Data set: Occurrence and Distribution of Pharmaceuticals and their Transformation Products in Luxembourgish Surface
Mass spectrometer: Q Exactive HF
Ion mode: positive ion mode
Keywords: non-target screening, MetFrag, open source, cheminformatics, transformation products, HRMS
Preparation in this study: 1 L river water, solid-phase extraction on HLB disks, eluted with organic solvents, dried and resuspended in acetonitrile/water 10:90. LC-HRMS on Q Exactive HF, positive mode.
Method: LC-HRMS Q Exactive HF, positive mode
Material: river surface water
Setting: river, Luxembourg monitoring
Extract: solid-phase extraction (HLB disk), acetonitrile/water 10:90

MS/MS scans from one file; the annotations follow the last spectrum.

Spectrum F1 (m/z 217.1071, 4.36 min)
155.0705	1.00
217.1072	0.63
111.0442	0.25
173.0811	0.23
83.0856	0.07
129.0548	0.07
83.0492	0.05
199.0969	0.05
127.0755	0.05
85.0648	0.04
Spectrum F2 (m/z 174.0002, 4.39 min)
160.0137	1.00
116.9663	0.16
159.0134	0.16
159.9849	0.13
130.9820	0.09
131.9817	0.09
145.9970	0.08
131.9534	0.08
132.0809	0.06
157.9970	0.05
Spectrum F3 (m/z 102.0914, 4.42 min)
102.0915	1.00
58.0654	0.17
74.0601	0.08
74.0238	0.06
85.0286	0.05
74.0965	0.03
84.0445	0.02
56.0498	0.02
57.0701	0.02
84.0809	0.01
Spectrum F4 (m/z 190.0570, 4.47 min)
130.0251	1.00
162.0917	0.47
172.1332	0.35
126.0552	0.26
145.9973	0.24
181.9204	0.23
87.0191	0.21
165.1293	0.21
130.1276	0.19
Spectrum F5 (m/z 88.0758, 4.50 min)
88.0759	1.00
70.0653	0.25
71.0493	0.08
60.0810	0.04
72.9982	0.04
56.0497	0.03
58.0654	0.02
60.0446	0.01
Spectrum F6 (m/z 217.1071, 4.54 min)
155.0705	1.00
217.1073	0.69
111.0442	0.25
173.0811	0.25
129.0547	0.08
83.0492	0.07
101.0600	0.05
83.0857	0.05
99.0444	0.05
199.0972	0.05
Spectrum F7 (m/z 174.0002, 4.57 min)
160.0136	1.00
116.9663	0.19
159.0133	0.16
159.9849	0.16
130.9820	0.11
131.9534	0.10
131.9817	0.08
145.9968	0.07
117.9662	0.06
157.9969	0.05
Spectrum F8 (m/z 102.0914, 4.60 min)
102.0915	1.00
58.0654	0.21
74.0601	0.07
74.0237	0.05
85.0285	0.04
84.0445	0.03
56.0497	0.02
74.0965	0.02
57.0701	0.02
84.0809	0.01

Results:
F1 (217.1071): Fragments: 173.0811 C8H13O4+, 155.0705 C8H11O3+, 111.0442 C6H7O2+, 83.0856 C6H11+. Composition C10H17O5+; not identified further.
F2 (174.0002): No confident match or formula.
F3 (102.0914): Composition C5H12NO+; not identified further.
F4 (190.0570): Not annotated.
F5 (88.0758): Main product ions: 71.0493 C4H7O+, 70.0653 C4H8N+, 60.0810 C3H10N+, 56.0497 C3H6N+. Likely formula C4H9NO ([M+H]+, ion C4H10NO+).
Ranked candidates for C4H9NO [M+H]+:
- 7% 3-iminobutan-2-ol, CC(=N)C(C)O
- 7% 4-iminobutan-2-ol, CC(O)CC=N
- 5% 4-iminobutan-1-ol, N=CCCCO
- 81% not listed
F6 (217.1071): Composition C10H17O5+; not identified further.
F7 (174.0002): No annotation.
F8 (102.0914): Fragment formulas: 74.0601 C3H8NO+, 58.0654 C3H8N+. Composition C5H12NO+; not identified further.
